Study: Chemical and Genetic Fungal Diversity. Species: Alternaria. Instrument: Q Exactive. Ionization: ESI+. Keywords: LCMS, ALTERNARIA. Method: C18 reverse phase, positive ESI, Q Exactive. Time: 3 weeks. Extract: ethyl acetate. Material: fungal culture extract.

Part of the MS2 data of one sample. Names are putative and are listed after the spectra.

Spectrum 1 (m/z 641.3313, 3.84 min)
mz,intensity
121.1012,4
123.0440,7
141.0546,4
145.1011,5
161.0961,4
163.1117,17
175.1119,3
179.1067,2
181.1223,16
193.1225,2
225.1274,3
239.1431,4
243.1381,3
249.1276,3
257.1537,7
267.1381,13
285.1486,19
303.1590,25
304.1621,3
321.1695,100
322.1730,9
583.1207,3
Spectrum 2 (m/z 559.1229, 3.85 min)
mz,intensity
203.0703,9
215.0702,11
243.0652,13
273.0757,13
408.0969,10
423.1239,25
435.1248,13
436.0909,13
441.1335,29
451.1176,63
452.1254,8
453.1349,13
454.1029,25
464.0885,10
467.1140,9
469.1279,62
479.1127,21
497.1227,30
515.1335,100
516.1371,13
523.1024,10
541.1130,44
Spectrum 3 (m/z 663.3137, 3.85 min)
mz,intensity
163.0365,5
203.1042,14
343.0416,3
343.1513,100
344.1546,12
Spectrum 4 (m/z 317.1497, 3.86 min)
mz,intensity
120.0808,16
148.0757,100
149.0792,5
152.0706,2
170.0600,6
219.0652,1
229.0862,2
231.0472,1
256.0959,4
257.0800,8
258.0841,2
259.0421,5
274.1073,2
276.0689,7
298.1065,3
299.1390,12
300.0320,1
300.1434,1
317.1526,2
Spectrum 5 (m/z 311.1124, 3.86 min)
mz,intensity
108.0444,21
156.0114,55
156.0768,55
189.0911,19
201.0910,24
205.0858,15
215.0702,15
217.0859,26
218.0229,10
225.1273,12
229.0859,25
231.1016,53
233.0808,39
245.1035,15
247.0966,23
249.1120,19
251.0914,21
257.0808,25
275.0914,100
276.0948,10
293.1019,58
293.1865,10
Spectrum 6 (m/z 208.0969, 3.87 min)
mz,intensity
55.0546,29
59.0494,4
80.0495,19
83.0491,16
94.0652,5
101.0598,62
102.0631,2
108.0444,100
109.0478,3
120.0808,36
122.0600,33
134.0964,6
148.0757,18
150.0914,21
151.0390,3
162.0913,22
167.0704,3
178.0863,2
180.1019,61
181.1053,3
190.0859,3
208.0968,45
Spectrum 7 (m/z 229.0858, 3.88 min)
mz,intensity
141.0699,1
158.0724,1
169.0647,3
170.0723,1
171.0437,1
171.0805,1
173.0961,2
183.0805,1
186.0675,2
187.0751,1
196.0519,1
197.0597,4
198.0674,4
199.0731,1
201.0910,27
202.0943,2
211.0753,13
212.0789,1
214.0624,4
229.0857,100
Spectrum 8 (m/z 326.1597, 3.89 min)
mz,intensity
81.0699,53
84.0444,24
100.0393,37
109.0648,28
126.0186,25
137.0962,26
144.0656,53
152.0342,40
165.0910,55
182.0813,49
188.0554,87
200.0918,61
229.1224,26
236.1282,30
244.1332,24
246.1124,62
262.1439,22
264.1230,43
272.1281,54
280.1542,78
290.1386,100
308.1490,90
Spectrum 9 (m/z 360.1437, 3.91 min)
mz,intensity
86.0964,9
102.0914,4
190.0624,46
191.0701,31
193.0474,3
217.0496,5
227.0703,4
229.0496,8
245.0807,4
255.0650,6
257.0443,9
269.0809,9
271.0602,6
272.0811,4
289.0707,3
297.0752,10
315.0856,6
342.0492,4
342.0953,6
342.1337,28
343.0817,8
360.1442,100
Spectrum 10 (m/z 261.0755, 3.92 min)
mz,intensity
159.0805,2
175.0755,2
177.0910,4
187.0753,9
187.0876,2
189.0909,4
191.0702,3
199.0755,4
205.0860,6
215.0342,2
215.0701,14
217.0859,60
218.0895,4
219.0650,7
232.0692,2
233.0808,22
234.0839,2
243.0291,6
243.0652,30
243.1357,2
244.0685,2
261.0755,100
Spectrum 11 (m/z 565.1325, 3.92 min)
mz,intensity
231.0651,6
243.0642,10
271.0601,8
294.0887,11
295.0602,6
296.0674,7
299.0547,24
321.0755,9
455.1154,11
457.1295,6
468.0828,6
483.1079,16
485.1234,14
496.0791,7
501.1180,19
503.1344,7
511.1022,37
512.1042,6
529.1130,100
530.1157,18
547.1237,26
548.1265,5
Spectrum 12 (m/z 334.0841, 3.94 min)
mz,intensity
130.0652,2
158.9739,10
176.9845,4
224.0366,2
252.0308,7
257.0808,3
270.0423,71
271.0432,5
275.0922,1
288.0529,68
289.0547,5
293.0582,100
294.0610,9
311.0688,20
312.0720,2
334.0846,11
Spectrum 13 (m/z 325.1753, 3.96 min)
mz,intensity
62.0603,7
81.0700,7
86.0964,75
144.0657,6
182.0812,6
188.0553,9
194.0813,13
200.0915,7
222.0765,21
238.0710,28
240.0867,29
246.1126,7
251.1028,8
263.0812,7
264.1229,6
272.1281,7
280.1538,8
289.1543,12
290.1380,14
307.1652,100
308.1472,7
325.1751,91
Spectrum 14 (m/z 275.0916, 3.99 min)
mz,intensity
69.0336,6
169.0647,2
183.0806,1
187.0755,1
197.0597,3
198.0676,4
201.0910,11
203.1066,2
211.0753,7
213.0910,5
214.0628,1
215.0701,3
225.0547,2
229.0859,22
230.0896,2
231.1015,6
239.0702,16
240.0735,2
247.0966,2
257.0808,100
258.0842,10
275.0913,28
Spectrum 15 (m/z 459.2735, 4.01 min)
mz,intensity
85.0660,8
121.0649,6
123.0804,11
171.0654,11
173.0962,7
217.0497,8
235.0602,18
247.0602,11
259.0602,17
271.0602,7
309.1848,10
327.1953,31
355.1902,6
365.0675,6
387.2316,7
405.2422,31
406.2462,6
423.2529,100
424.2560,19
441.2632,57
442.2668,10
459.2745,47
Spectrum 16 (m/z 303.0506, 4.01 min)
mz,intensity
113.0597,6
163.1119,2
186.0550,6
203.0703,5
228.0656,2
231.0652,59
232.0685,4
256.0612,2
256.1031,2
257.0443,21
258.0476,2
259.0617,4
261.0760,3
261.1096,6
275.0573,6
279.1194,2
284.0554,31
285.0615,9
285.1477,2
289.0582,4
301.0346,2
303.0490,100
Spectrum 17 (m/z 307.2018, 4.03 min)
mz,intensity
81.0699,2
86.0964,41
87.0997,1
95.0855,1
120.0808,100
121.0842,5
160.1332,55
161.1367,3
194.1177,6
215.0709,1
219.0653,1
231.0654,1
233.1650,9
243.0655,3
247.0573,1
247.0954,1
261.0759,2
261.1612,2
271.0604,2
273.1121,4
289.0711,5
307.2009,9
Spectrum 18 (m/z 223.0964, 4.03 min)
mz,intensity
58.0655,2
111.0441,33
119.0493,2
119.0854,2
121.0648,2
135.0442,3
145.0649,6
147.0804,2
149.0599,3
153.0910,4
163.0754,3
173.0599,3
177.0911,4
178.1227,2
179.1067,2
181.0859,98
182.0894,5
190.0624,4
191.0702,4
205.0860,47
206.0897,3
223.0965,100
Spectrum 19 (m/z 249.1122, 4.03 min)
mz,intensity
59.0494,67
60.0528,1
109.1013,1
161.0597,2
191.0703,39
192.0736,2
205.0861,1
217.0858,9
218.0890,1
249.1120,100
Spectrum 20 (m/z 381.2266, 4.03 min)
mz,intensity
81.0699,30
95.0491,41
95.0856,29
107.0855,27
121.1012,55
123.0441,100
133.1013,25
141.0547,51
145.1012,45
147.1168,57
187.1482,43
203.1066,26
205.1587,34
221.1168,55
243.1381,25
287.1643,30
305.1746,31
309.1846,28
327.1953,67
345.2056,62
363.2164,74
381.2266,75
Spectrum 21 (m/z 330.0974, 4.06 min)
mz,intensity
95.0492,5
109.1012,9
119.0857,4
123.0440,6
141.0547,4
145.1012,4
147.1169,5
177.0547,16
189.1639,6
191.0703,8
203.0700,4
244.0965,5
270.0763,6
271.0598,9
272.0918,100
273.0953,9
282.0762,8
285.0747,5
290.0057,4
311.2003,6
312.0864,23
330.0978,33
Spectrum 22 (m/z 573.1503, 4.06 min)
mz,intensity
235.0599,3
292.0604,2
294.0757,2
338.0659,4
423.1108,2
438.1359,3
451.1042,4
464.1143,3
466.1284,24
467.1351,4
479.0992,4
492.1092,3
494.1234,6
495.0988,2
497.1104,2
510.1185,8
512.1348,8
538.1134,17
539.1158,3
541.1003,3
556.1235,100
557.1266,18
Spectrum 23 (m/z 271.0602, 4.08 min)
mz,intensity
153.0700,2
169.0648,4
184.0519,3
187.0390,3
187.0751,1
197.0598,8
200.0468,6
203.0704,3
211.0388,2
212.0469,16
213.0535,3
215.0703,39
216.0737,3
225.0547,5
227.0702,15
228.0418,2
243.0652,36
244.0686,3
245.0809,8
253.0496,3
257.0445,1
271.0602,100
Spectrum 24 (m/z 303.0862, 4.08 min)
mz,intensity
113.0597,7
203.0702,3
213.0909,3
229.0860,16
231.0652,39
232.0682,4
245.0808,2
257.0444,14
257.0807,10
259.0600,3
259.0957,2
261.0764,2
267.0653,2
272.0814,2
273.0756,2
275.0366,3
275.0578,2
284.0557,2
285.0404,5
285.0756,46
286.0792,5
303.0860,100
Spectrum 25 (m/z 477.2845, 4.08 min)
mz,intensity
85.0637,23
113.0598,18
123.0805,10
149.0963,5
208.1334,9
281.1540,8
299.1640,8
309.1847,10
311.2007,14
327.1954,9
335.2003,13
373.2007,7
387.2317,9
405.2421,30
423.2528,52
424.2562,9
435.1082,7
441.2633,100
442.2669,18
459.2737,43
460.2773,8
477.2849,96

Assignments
1 (641.3313): The ion is C36H49O10+.
Peak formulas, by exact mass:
- 321.1695: C18H25O5+
- 303.1590: C18H23O4+
- 285.1486: C18H21O3+
- 267.1381: C18H19O2+
- 257.1537: C17H21O2+
- 181.1223: C11H17O2+
- 163.1117: C11H15O+
- 161.0961: C11H13O+
- 145.1011: C11H13+
- 123.0440: C7H7O2+
2 (559.1229): C30H23O11+; most likely C30H22O11 as [M+H]+. No structure assigned.
Candidates, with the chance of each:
- COc1cc(O)c(C(=O)O)c(-c2c(C)cc(O)c3oc4c(c23)C2(OC(=O)c3c(O)cc(OC)cc32)C(C)=CC4=O)c1 as [M+H]+ 0.26
- COc1cc(O)c2c(c1)C1=C(c3c(O)c(O)cc(C)c3-c3cc(OC)cc(O)c3C(=O)O)C(=O)C(O)=CC1(C)OC2=O as [M+H-H2O]+ 0.03
- none of these 0.71
Peak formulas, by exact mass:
- 541.1130: C30H21O10+ (loss of H2O)
- 523.1024: C30H19O9+ (loss of 2 H2O)
- 515.1335: C29H23O9+ (loss of CO2)
- 497.1227: C29H21O8+ (loss of CH2O3)
- 479.1127: C29H19O7+ (loss of CH4O4)
- 469.1279: C28H21O7+ (loss of C2H2O4)
- 467.1140: C28H19O7+ (loss of C2H4O4)
- 464.0885: C28H16O7+•
- 453.1349: C28H21O6+ (loss of C2H2O5)
- 451.1176: C28H19O6+ (loss of C2H4O5)
- 441.1335: C27H21O6+ (loss of C3H2O5)
- 423.1239: C27H19O5+ (loss of C3H4O6)
- 273.0757: C15H13O5+
- 243.0652: C14H11O4+
- 215.0702: C13H11O3+
- 203.0703: C12H11O3+
3 (663.3137): The ion is C36H48NaO10+.
Peak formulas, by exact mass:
- 343.1513: C18H24NaO5+
- 203.1042: C11H16NaO2+
- 163.0365: C7H8NaO3+
4 (317.1497): Tentative composition C17H21N2O4+.
Peak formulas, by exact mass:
- 317.1526: C17H21N2O4+ precursor
- 299.1390: C17H19N2O3+ (loss of H2O)
- 257.0800: C15H13O4+ (loss of C2H8N2)
- 170.0600: C11H8NO+ (loss of C6H13NO3)
- 148.0757: C9H10NO+ (loss of C8H11NO3)
- 120.0808: C8H10N+ (loss of C9H11NO4)
5 (311.1124): C15H19O7+; most likely C15H18O7 as [M+H]+. No structure assigned.
Peak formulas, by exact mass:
- 293.1019: C15H17O6+ (loss of H2O)
- 275.0914: C15H15O5+ (loss of 2 H2O)
- 257.0808: C15H13O4+ (loss of 3 H2O)
- 251.0914: C13H15O5+ (loss of C2H4O2)
- 249.1120: C14H17O4+ (loss of CH2O3)
- 247.0966: C14H15O4+ (loss of CH2O2 + H2O)
- 233.0808: C13H13O4+ (loss of C2H6O3)
- 231.1016: C14H15O3+ (loss of CH4O4)
- 229.0859: C14H13O3+ (loss of CH6O4)
- 217.0859: C13H13O3+ (loss of C2H6O4)
- 215.0702: C13H11O3+ (loss of C2H8O4)
- 205.0858: C12H13O3+ (loss of C3H6O4)
- 201.0910: C13H13O2+ (loss of C2H6O5)
- 189.0911: C12H13O2+ (loss of C3H6O5)
6 (208.0969): The ion is C11H14NO3+.
Candidates, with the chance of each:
- 5-[2-formyl-5-(hydroxymethyl)pyrrol-1-yl]pentanoic acid, O=Cc1ccc(CO)n1CCCCC(=O)O as [M+H-H2O]+ (in silico) 0.06
- CC(C)C1C(=O)OCc2ccc(C=O)n21 as [M+H]+ 0.06
- CC(CC(=O)O)Cn1c(C=O)ccc1CO as [M+H-H2O]+ (in silico) 0.03
- none of these 0.85
Peak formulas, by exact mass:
- 208.0968: C11H14NO3+ precursor
- 180.1019: C10H14NO2+ (loss of CO)
- 162.0913: C10H12NO+ (loss of CH2O2)
- 150.0914: C9H12NO+ (loss of C2H2O2)
- 148.0757: C9H10NO+ (loss of C2H4O2)
- 134.0964: C9H12N+ (loss of C2H2O3)
- 122.0600: C7H8NO+ (loss of C4H6O2)
- 120.0808: C8H10N+ (loss of C3H4O3)
- 108.0444: C6H6NO+ (loss of C5H8O2)
- 101.0598: C5H9O2+ (loss of C6H5NO)
- 94.0652: C6H8N+ (loss of C5H6O3)
- 83.0491: C5H7O+ (loss of C6H7NO2)
- 80.0495: C5H6N+ (loss of C6H8O3)
- 59.0494: C3H7O+ (loss of C8H7NO2)
- 55.0546: C4H7+ (loss of C7H7NO3)
7 (229.0858): The ion is C14H13O3+. May be an in-source fragment of 5.
Peak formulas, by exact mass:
- 229.0857: C14H13O3+ precursor
- 214.0624: C13H10O3+•
- 211.0753: C14H11O2+ (loss of H2O)
- 201.0910: C13H13O2+ (loss of CO)
- 198.0674: C13H10O2+•
- 197.0597: C13H9O2+ (loss of CH4O)
- 187.0751: C12H11O2+ (loss of C2H2O)
- 183.0805: C13H11O+ (loss of CH2O2)
- 173.0961: C12H13O+ (loss of C2O2)
- 169.0647: C12H9O+ (loss of C2H4O2)
- 141.0699: C11H9+ (loss of C3H4O3)
8 (326.1597): C16H24NO6+; most likely C16H23NO6 as [M+H]+. No structure assigned.
Peak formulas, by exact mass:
- 308.1490: C16H22NO5+ (loss of H2O)
- 290.1386: C16H20NO4+ (loss of 2 H2O)
- 280.1542: C15H22NO4+ (loss of CH2O2)
- 272.1281: C16H18NO3+ (loss of 3 H2O)
- 264.1230: C14H18NO4+ (loss of C2H6O2)
- 262.1439: C15H20NO3+ (loss of CH2O2 + H2O)
- 246.1124: C14H16NO3+ (loss of C2H8O3)
- 244.1332: C15H18NO2+ (loss of CH6O4)
- 236.1282: C13H18NO3+ (loss of C3H6O3)
- 229.1224: C15H17O2+ (loss of CH7NO4)
- 200.0918: C9H14NO4+ (loss of C7H10O2)
- 188.0554: C7H10NO5+ (loss of C9H14O)
- 182.0813: C9H12NO3+ (loss of C7H12O3)
- 165.0910: C10H13O2+ (loss of C6H11NO4)
- 152.0342: C7H6NO3+ (loss of C9H18O3)
- 144.0656: C6H10NO3+ (loss of C10H14O3)
- 137.0962: C9H13O+ (loss of C7H11NO5)
- 126.0186: C5H4NO3+
- 109.0648: C7H9O+
- 100.0393: C4H6NO2+
- 84.0444: C4H6NO+
- 81.0699: C6H9+
9 (360.1437): Tentative composition C19H22NO6+.
Peak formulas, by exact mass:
- 360.1442: C19H22NO6+ precursor
- 342.1337: C19H20NO5+ (loss of H2O)
- 315.0856: C17H15O6+ (loss of C2H7N)
- 297.0752: C17H13O5+ (loss of C2H9NO)
- 289.0707: C15H13O6+ (loss of C4H9N)
- 271.0602: C15H11O5+ (loss of C4H11NO)
- 269.0809: C16H13O4+ (loss of C3H9NO2)
- 257.0443: C14H9O5+ (loss of C5H13NO)
- 255.0650: C15H11O4+ (loss of C4H11NO2)
- 245.0807: C14H13O4+ (loss of C5H9NO2)
- 229.0496: C13H9O4+ (loss of C6H13NO2)
- 227.0703: C14H11O3+ (loss of C5H11NO3)
- 217.0496: C12H9O4+ (loss of C7H13NO2)
- 191.0701: C11H11O3+ (loss of C8H11NO3)
- 190.0624: C11H10O3+•
- 102.0914: C5H12NO+
- 86.0964: C5H12N+
10 (261.0755): The ion is C14H13O5+.
Peak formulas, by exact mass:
- 261.0755: C14H13O5+ precursor
- 243.0652: C14H11O4+ (loss of H2O)
- 233.0808: C13H13O4+ (loss of CO)
- 219.0650: C12H11O4+ (loss of C2H2O)
- 217.0859: C13H13O3+ (loss of CO2)
- 215.0701: C13H11O3+ (loss of CH2O2)
- 205.0860: C12H13O3+ (loss of C2O2)
- 199.0755: C13H11O2+ (loss of CH2O3)
- 191.0702: C11H11O3+ (loss of C3H2O2)
- 189.0909: C12H13O2+ (loss of C2O3)
- 187.0753: C12H11O2+ (loss of C2H2O3)
- 177.0910: C11H13O2+ (loss of C3O3)
11 (565.1325): C29H25O12+; most likely C29H24O12 as [M+H]+. No structure assigned.
Peak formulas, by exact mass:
- 547.1237: C29H23O11+ (loss of H2O)
- 529.1130: C29H21O10+ (loss of 2 H2O)
- 511.1022: C29H19O9+ (loss of 3 H2O)
- 503.1344: C28H23O9+ (loss of CH2O3)
- 501.1180: C28H21O9+ (loss of CH2O2 + H2O)
- 485.1234: C28H21O8+ (loss of CH4O4)
- 483.1079: C28H19O8+ (loss of CH6O4)
- 457.1295: C27H21O7+ (loss of C2H4O5)
- 321.0755: C19H13O5+
- 299.0547: C16H11O6+
- 295.0602: C17H11O5+
- 294.0887: C18H14O4+•
- 271.0601: C15H11O5+
- 231.0651: C13H11O4+
12 (334.0841): Unknown.
13 (325.1753): C16H25N2O5+; most likely C16H24N2O5 as [M+H]+. No structure assigned.
Peak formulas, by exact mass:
- 325.1751: C16H25N2O5+ precursor
- 307.1652: C16H23N2O4+ (loss of H2O)
- 290.1380: C16H20NO4+ (loss of H2O + NH3)
- 289.1543: C16H21N2O3+ (loss of 2 H2O)
- 280.1538: C15H22NO4+ (loss of CH3NO)
- 272.1281: C16H18NO3+ (loss of 2 H2O + NH3)
- 264.1229: C14H18NO4+ (loss of C2H7NO)
- 251.1028: C12H15N2O4+ (loss of C4H10O)
- 246.1126: C14H16NO3+ (loss of C2H9NO2)
- 240.0867: C11H14NO5+ (loss of C5H11N)
- 238.0710: C11H12NO5+ (loss of C5H13N)
- 222.0765: C11H12NO4+ (loss of C5H13NO)
- 200.0915: C9H14NO4+ (loss of C7H11NO)
- 194.0813: C10H12NO3+ (loss of C6H13NO2)
- 188.0553: C7H10NO5+ (loss of C9H15N)
- 182.0812: C9H12NO3+ (loss of C7H13NO2)
- 144.0657: C6H10NO3+ (loss of C10H15NO2)
- 86.0964: C5H12N+
- 81.0700: C6H9+
- 62.0603: C2H8NO+
14 (275.0916): The ion is C15H15O5+. Likely class: Benzopyrans.
Peak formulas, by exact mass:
- 275.0913: C15H15O5+ precursor
- 257.0808: C15H13O4+ (loss of H2O)
- 239.0702: C15H11O3+ (loss of 2 H2O)
- 231.1015: C14H15O3+ (loss of CO2)
- 229.0859: C14H13O3+ (loss of CH2O2)
- 213.0910: C14H13O2+ (loss of CH2O3)
- 211.0753: C14H11O2+ (loss of CH2O2 + H2O)
- 201.0910: C13H13O2+ (loss of C2H2O3)
- 69.0336: C4H5O+
15 (459.2735): The ion is C27H39O6+.
Peak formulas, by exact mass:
- 459.2745: C27H39O6+ precursor
- 441.2632: C27H37O5+ (loss of H2O)
- 423.2529: C27H35O4+ (loss of 2 H2O)
- 405.2422: C27H33O3+ (loss of 3 H2O)
- 387.2316: C27H31O2+ (loss of H8O4)
- 355.1902: C22H27O4+ (loss of C5H12O2)
- 327.1953: C21H27O3+ (loss of C6H12O3)
- 309.1848: C21H25O2+ (loss of C6H14O4)
- 259.0602: C14H11O5+
- 247.0602: C13H11O5+
- 235.0602: C12H11O5+
- 217.0497: C12H9O4+
- 173.0962: C12H13O+
- 171.0654: C8H11O4+
- 123.0804: C8H11O+
- 121.0649: C8H9O+
16 (303.0506): The ion is C15H11O7+.
Peak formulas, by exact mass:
- 303.0490: C15H11O7+ precursor
- 257.0443: C14H9O5+ (loss of CH2O2)
- 231.0652: C13H11O4+ (loss of C2O3)
- 203.0703: C12H11O3+ (loss of C3O4)
17 (307.2018): C17H27N2O3+; most likely C17H26N2O3 as [M+H]+. No structure assigned.
Candidates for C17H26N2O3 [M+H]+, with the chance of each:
- CCOC(=O)C(CC(C)C)NC(=O)C(N)Cc1ccccc1 (in silico) 0.20
- none of these 0.80
Peak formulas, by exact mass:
- 307.2009: C17H27N2O3+ precursor
- 233.1650: C14H21N2O+ (loss of C3H6O2)
- 194.1177: C11H16NO2+ (loss of C6H11NO)
- 160.1332: C8H18NO2+ (loss of C9H9NO)
- 120.0808: C8H10N+ (loss of C9H17NO3)
- 86.0964: C5H12N+
18 (223.0964): C12H15O4+; most likely C12H14O4 as [M+H]+. No structure assigned.
Candidates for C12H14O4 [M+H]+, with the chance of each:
- Phomapyrone D, COc1cc(C(C)=CC(C)=O)oc(=O)c1C 0.12
- COc1cc(=O)oc(C(C)=CC(C)=O)c1C (in silico) 0.04
- Chenopodolan F, COC1=C(C)OC2OC(C)=CC(C(C)=O)=C12 0.03
- COc1cc(C=C(C)C(C)=O)oc(=O)c1C (in silico) 0.03
- none of these 0.78
Peak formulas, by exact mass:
- 223.0965: C12H15O4+ precursor
- 205.0860: C12H13O3+ (loss of H2O)
- 181.0859: C10H13O3+ (loss of C2H2O)
- 177.0911: C11H13O2+ (loss of CH2O2)
- 153.0910: C9H13O2+ (loss of C3H2O2)
- 145.0649: C10H9O+ (loss of C2H6O3)
- 111.0441: C6H7O2+ (loss of C6H8O2)
19 (249.1122): C14H17O4+; most likely C14H16O4 as [M+H]+. No structure assigned.
Peak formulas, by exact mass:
- 249.1120: C14H17O4+ precursor
- 217.0858: C13H13O3+ (loss of CH4O)
- 191.0703: C11H11O3+ (loss of C3H6O)
- 59.0494: C3H7O+ (loss of C11H10O3)
20 (381.2266): The ion is C21H33O6+.
Peak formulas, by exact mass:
- 381.2266: C21H33O6+ precursor
- 363.2164: C21H31O5+ (loss of H2O)
- 345.2056: C21H29O4+ (loss of 2 H2O)
- 327.1953: C21H27O3+ (loss of 3 H2O)
- 309.1846: C21H25O2+ (loss of H8O4)
- 305.1746: C18H25O4+ (loss of C3H8O2)
- 287.1643: C18H23O3+ (loss of C3H10O3)
- 221.1168: C13H17O3+ (loss of C8H16O3)
- 205.1587: C14H21O+ (loss of C7H12O5)
- 203.1066: C13H15O2+ (loss of C8H18O4)
- 187.1482: C14H19+ (loss of C7H14O6)
- 147.1168: C11H15+
- 145.1012: C11H13+
- 141.0547: C7H9O3+
- 133.1013: C10H13+
- 123.0441: C7H7O2+
- 121.1012: C9H13+
- 107.0855: C8H11+
- 95.0856: C7H11+
- 95.0491: C6H7O+
- 81.0699: C6H9+
21 (330.0974): Tentative composition C17H16NO6+.
Peak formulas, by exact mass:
- 330.0978: C17H16NO6+ precursor
- 312.0864: C17H14NO5+ (loss of H2O)
- 282.0762: C16H12NO4+ (loss of CH4O2)
- 272.0918: C15H14NO4+ (loss of C2H2O2)
- 271.0598: C15H11O5+ (loss of C2H5NO)
- 270.0763: C15H12NO4+ (loss of C2H4O2)
- 244.0965: C14H14NO3+ (loss of C3H2O3)
- 203.0700: C12H11O3+ (loss of C5H5NO3)
- 191.0703: C11H11O3+ (loss of C6H5NO3)
- 177.0547: C10H9O3+ (loss of C7H7NO3)
- 145.1012: C11H13+ (loss of C6H3NO6)
- 141.0547: C7H9O3+ (loss of C10H7NO3)
- 123.0440: C7H7O2+
- 119.0857: C9H11+
- 95.0492: C6H7O+
22 (573.1503): C30H25N2O10+; most likely C30H21NO10 as [M+NH4]+. No structure assigned.
Peak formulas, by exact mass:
- 556.1235: C30H22NO10+ (loss of NH3)
- 538.1134: C30H20NO9+ (loss of H2O + NH3)
- 512.1348: C29H22NO8+ (loss of CH3NO2)
- 510.1185: C29H20NO8+ (loss of CH5NO2)
- 494.1234: C29H20NO7+ (loss of CH5NO3)
- 466.1284: C28H20NO6+ (loss of C2H5NO4)
23 (271.0602): The ion is C15H11O5+.
Peak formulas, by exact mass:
- 271.0602: C15H11O5+ precursor
- 253.0496: C15H9O4+ (loss of H2O)
- 243.0652: C14H11O4+ (loss of CO)
- 227.0702: C14H11O3+ (loss of CO2)
- 225.0547: C14H9O3+ (loss of CH2O2)
- 215.0703: C13H11O3+ (loss of C2O2)
- 212.0469: C13H8O3+•
- 211.0388: C13H7O3+ (loss of C2H4O2)
- 200.0468: C12H8O3+•
- 197.0598: C13H9O2+ (loss of C2H2O3)
- 187.0390: C11H7O3+ (loss of C4H4O2)
- 169.0648: C12H9O+ (loss of C3H2O4)
- 153.0700: C12H9+ (loss of C3H2O5)
24 (303.0862): C16H15O6+; most likely C16H14O6 as [M+H]+. No structure assigned.
Peak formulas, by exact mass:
- 303.0860: C16H15O6+ precursor
- 285.0756: C16H13O5+ (loss of H2O)
- 273.0756: C15H13O5+ (loss of CH2O)
- 267.0653: C16H11O4+ (loss of 2 H2O)
- 261.0764: C14H13O5+ (loss of C2H2O)
- 259.0957: C15H15O4+ (loss of CO2)
- 259.0600: C14H11O5+ (loss of C2H4O)
- 257.0807: C15H13O4+ (loss of CH2O2)
- 257.0444: C14H9O5+ (loss of C2H6O)
- 245.0808: C14H13O4+ (loss of C2H2O2)
- 231.0652: C13H11O4+ (loss of C3H4O2)
- 229.0860: C14H13O3+ (loss of C2H2O3)
- 213.0909: C14H13O2+ (loss of C2H2O4)
- 203.0702: C12H11O3+ (loss of C4H4O3)
- 113.0597: C6H9O2+ (loss of C10H6O4)
25 (477.2845): The ion is C27H41O7+.
Peak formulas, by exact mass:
- 477.2849: C27H41O7+ precursor
- 459.2737: C27H39O6+ (loss of H2O)
- 441.2633: C27H37O5+ (loss of 2 H2O)
- 423.2528: C27H35O4+ (loss of 3 H2O)
- 405.2421: C27H33O3+ (loss of H8O4)
- 387.2317: C27H31O2+ (loss of H10O5)
- 373.2007: C22H29O5+ (loss of C5H12O2)
- 327.1954: C21H27O3+ (loss of C6H14O4)
- 311.2007: C21H27O2+ (loss of C6H14O5)
- 299.1640: C19H23O3+ (loss of C8H18O4)
- 149.0963: C10H13O+
- 123.0805: C8H11O+
- 113.0598: C6H9O2+
